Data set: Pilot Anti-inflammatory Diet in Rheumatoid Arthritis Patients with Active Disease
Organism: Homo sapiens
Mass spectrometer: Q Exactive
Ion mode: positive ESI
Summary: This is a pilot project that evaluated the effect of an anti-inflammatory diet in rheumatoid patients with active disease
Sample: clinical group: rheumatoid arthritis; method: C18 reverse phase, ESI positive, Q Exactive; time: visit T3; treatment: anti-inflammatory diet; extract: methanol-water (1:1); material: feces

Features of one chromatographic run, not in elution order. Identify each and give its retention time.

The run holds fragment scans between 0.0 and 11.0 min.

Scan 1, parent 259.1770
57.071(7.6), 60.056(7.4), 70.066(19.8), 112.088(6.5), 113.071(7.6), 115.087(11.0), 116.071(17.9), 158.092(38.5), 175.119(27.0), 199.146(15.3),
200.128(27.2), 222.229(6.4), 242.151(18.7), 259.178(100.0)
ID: Neutral losses: H3N (ammonia) to 242.151. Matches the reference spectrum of Arg-C5:0. Formula C11H22N4O3, ion [M+H]+, structure CCCCC(=O)NC(CCCNC(=N)N)C(=O)O. Retention time: 0.7 min.

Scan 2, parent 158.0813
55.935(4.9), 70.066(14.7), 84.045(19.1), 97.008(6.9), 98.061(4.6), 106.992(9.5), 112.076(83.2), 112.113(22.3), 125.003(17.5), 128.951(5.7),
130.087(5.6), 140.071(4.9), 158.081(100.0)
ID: The ion is C7H12NO3+. Likely class: Carboxylic acids and derivatives. Retention time: 0.6 min.
Structure candidates, most likely first: 2-(ethylamino)pentanedioic acid, CCNC(CCC(=O)O)C(=O)O as [M+H-H2O]+: 10%; 1-ethyl-5-oxopyrrolidine-2-carboxylic acid, CCN1C(=O)CCC1C(=O)O as [M+H]+: 6%; none of these: 84%

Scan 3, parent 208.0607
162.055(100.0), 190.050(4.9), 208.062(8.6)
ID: Fragment formulas: 190.050 C10H8NO3+, 162.055 C9H8NO2+. C10H10NO4+; most likely C10H9NO4 as [M+H]+. No structure assigned. Retention time: 0.6 min.

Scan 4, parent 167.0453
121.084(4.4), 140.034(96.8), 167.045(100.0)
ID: C7H7N2O3+; most likely C7H6N2O3 as [M+H]+. No structure assigned. Likely class: Pyridines and derivatives. Retention time: 0.6 min.
Structure candidates for C7H6N2O3 [M+H]+, most likely first: 2-carbamoylpyridine-4-carboxylic acid, NC(=O)c1cc(C(=O)O)ccn1: 9%; 6-carbamoylpyridine-2-carboxylic acid, NC(=O)c1cccc(C(=O)O)n1: 6%; none of these: 85%

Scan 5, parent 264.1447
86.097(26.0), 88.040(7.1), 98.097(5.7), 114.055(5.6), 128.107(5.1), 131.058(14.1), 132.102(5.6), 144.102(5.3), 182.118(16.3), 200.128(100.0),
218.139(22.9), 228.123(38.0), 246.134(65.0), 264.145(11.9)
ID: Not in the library, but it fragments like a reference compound (CC(C)CC(NC(C=O)C(O)C(O)C(O)CO)C(=O)O) offset by -30.0106 = -CH2O. Likely C11H21NO6, observed as [M+H]+. The link is tentative. Retention time: 0.4 min.

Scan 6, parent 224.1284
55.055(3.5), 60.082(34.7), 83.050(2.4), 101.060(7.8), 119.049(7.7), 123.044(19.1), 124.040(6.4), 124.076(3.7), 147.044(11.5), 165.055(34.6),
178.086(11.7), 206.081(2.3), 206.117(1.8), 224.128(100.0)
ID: The ion is C12H18NO3+. Retention time: 0.4 min.

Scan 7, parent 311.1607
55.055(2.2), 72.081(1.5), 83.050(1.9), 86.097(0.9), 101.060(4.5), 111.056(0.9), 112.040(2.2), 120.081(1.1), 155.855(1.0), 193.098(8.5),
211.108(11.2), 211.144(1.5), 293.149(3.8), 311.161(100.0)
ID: Fragment formulas: 211.108 C10H15N2O3+, 193.098 C10H13N2O2+, 101.060 C5H9O2+. Ion formula probably C15H23N2O5+. Retention time: 2.2 min.
Structure candidates for C15H22N2O5 [M+H]+, most likely first: 5-[[3-(4-carboxybutoxy)-2-pyridinyl]amino]pentanoic acid, O=C(O)CCCCNc1ncccc1OCCCCC(=O)O: 31%; O=C(O)CCCCN(CCCCC(=O)O)c1ncccc1O (in silico): 3%; none of these: 66%

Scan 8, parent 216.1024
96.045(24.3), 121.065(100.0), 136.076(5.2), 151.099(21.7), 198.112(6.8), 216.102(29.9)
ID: Fragments: 136.076 C8H10NO+, 121.065 C8H9O+, 96.045 C5H6NO+. Ion formula probably C13H14NO2+. Retention time: 0.7 min.

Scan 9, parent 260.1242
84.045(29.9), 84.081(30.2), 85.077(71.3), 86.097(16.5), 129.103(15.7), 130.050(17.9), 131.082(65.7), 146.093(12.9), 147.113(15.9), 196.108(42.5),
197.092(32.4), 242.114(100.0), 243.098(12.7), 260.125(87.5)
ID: C10H18N3O5+; most likely C10H17N3O5 as [M+H]+. No structure assigned. Likely class: Carboxylic acids and derivatives. Retention time: 0.4 min.
Structure candidates for C10H17N3O5 [M+H]+, most likely first: Linatine, NC(CCC(=O)NN1CCCC1C(=O)O)C(=O)O: 45%; Hydroxyprolyl-Gamma-glutamate, NC(CCC(=O)NC(=O)C1CC(O)CN1)C(=O)O: 10%; NC(CCC(=O)N1CCC(N)C1C(=O)O)C(=O)O: 3%; none of these: 42%

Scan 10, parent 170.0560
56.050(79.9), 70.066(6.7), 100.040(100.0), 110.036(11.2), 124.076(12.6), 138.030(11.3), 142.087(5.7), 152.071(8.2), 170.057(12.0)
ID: Peaks explained: 138.030 C5H4N3O2+, 100.040 C4H6NO2+, 56.050 C3H6N+. The ion is C6H8N3O3+. Retention time: 0.6 min.

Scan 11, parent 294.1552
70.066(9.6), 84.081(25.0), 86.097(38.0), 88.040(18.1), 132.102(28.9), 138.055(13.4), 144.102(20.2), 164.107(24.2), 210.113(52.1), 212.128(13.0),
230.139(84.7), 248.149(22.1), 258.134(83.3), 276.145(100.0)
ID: Main product ions: 276.145 C12H22NO6+, 258.134 C12H20NO5+, 230.139 C11H20NO4+, 210.113 C11H16NO3+, 132.102 C6H14NO2+, 86.097 C5H12N+. C12H24NO7+; most likely C12H23NO7 as [M+H]+. No structure assigned. Likely class: Carboxylic acids and derivatives. Retention time: 0.4 min.

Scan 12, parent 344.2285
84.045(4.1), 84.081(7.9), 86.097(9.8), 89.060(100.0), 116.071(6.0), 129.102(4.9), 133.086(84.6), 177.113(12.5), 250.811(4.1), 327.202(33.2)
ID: Main product ions: 327.202 C14H31O8+, 177.113 C8H17O4+, 133.086 C6H13O3+, 89.060 C4H9O2+. C14H30O8, seen as [M+NH4]+; assigned to heptaethylene glycol, OCCOCCOCCOCCOCCOCCOCCO. Likely class: Organooxygen compounds. Retention time: 2.2 min.
Structure candidates for C14H30O8 [M+NH4]+, most likely first: heptaethylene glycol, OCCOCCOCCOCCOCCOCCOCCO: 94%; none of these: 6%

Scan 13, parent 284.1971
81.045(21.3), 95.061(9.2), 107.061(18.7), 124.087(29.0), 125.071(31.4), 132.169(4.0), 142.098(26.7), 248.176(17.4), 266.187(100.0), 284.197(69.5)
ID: C14H26N3O3+; most likely C14H25N3O3 as [M+H]+. No structure assigned. Retention time: 0.6 min.
Structure candidates for C14H25N3O3 [M+H]+, most likely first: CCCCCC(O)CC(=O)NC(CO)Cc1cnc[nH]1 (in silico): 7%; CCC(O)CCCCC(=O)NC(CO)Cc1cnc[nH]1 (in silico): 3%; O=C(CCCCCCCO)NC(CO)Cc1cnc[nH]1 (in silico): 3%; none of these: 87%

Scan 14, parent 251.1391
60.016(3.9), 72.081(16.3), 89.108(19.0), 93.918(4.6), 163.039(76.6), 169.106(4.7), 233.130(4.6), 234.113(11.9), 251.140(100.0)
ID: Peaks explained: 234.113 C13H16NO3+, 233.130 C13H17N2O2+, 163.039 C9H7O3+, 89.108 C4H13N2+, 72.081 C4H10N+. C13H18N2O3, seen as [M+H]+; assigned to Caffeoyl putrescin, NCCCCNC(=O)C=Cc1ccc(O)c(O)c1. Likely class: Cinnamic acids and derivatives. Retention time: 0.6 min.
Structure candidates for C13H18N2O3 [M+H]+, most likely first: Caffeoyl putrescin, NCCCCNC(=O)C=Cc1ccc(O)c(O)c1: 98%; none of these: 2%

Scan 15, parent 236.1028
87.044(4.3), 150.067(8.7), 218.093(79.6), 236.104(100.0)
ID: C11H14N3O3+; most likely C11H13N3O3 as [M+H]+. No structure assigned. Likely class: Carboxylic acids and derivatives. Retention time: 0.7 min.

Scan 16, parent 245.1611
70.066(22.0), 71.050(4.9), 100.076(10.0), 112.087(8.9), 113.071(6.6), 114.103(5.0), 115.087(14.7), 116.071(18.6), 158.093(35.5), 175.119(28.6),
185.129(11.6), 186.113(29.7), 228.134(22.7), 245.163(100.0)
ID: Fragments: 228.134 C10H18N3O3+, 186.113 C9H16NO3+, 175.119 C6H15N4O2+, 158.093 C6H12N3O2+, 116.071 C5H10NO2+, 70.066 C4H8N+. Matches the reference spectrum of C4:0 N-Acyl Arginine. Formula C10H20N4O3, ion [M+H]+, structure CCCC(=O)NC(CCCN=C(N)N)C(=O)O. Retention time: 0.4 min.

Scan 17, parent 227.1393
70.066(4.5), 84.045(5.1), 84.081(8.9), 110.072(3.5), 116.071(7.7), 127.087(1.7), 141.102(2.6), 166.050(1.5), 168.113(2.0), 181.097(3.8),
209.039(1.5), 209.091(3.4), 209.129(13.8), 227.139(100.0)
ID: Peaks explained: 209.129 C11H17N2O2+, 116.071 C5H10NO2+, 84.081 C5H10N+. The ion is C11H19N2O3+. Retention time: 0.4 min.

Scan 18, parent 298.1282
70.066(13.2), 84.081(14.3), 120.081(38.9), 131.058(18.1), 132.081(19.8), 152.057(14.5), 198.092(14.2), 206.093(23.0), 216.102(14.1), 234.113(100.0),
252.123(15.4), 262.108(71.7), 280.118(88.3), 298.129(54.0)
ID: C14H20NO6+; most likely C14H19NO6 as [M+H]+. No structure assigned. Likely class: Carboxylic acids and derivatives. Retention time: 0.5 min.
Structure candidates for C14H19NO6 [M+H]+, most likely first: O=C(O)C(Cc1ccccc1)NCC1(O)OCC(O)C1O: 24%; O=C(O)C(Cc1ccccc1)NCC(=O)C(O)C(O)CO: 19%; none of these: 57%

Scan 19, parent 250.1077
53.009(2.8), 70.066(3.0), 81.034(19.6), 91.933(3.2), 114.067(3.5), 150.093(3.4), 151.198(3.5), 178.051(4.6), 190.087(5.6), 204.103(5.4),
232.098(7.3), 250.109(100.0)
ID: Main product ions: 232.098 C13H14NO3+, 190.087 C11H12NO2+, 81.034 C5H5O+. The ion is C13H16NO4+. Retention time: 0.6 min.

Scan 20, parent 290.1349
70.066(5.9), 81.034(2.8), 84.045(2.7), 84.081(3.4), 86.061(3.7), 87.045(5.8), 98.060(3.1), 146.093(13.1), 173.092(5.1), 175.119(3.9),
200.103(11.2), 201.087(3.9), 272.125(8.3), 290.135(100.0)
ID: Ion formula probably C11H20N3O6+. Retention time: 0.3 min.

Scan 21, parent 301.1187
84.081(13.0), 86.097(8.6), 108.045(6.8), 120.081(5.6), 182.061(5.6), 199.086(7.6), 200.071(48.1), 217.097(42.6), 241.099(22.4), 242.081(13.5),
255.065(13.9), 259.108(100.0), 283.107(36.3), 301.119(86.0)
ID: Main product ions: 259.108 C14H15N2O3+, 217.097 C12H13N2O2+, 200.071 C12H10NO2+. The ion is C16H17N2O4+. Likely class: Benzene and substituted derivatives. Retention time: 2.1 min.

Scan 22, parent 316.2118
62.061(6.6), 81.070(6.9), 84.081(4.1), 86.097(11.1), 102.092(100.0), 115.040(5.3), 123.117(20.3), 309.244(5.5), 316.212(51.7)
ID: Peaks explained: 123.117 C9H15+, 102.092 C5H12NO+, 86.097 C5H12N+, 81.070 C6H9+. C16H30NO5+; most likely C16H29NO5 as [M+H]+. No structure assigned. Likely class: Fatty Acyls. Retention time: 1.9 min.
Structure candidates for C16H29NO5 [M+H]+, most likely first: COC(=O)CCC(=O)OCCN1C(C)(C)CC(O)CC1(C)C: 10%; CC1(C)CC(OC(=O)CCCC(=O)O)CC(C)(C)N1CCO (in silico): 4%; COC(=O)CCC(=O)OC1CC(C)(C)N(CCO)C(C)(C)C1 (in silico): 4%; none of these: 82%

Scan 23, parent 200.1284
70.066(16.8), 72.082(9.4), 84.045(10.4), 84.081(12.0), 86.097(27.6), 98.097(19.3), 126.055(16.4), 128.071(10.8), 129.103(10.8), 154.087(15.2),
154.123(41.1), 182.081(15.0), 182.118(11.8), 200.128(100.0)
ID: Assigned ions: 154.123 C9H16NO+, 98.097 C6H12N+, 86.097 C5H12N+. The ion is C10H18NO3+. Retention time: 0.5 min.

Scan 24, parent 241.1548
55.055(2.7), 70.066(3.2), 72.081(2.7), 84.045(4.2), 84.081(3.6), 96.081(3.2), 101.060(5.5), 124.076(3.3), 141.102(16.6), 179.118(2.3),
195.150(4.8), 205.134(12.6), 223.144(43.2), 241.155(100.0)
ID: The ion is C12H21N2O3+. Retention time: 0.4 min.
Structure candidates for C12H20N2O3 [M+H]+, most likely first: O=C(O)CCCCN1CCCC2C(=O)NCC21: 17%; none of these: 83%

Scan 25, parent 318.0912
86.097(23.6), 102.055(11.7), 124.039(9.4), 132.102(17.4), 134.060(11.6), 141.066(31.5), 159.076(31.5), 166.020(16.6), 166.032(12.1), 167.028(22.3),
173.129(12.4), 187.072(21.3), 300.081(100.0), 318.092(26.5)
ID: C15H16N3O3S+; most likely C15H15N3O3S as [M+H]+. No structure assigned. Retention time: 0.7 min.

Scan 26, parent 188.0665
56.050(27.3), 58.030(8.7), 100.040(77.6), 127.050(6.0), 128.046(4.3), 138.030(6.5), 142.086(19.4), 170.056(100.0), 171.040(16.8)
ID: Fragments: 170.056 C6H8N3O3+, 100.040 C4H6NO2+, 56.050 C3H6N+. The ion is C6H10N3O4+. Retention time: 0.6 min.

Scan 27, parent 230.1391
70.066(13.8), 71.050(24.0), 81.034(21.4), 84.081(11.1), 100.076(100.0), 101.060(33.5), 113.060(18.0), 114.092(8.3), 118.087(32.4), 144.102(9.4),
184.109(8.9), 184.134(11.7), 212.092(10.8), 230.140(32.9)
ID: C11H20NO4+; most likely C11H19NO4 as [M+H]+. No structure assigned. Retention time: 0.5 min.
Structure candidates for C11H19NO4 [M+H]+, most likely first: 3-methyl-2-(5-oxohexanoylamino)butanoic acid, CC(=O)CCCC(=O)NC(C(=O)O)C(C)C: 25%; CCCC(=O)CC(=O)NC(C(=O)O)C(C)C (in silico): 4%; none of these: 71%

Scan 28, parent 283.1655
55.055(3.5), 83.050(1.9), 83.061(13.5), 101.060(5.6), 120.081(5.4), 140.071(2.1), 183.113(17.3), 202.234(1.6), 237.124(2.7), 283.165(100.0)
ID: Ion formula probably C14H23N2O4+. Retention time: 0.8 min.
Structure candidates for C14H23N2O4 [M]+, most likely first: Cc1n(CCCCC(=O)O)cc[n+]1CCCCC(=O)O (in silico): 16%; none of these: 84%
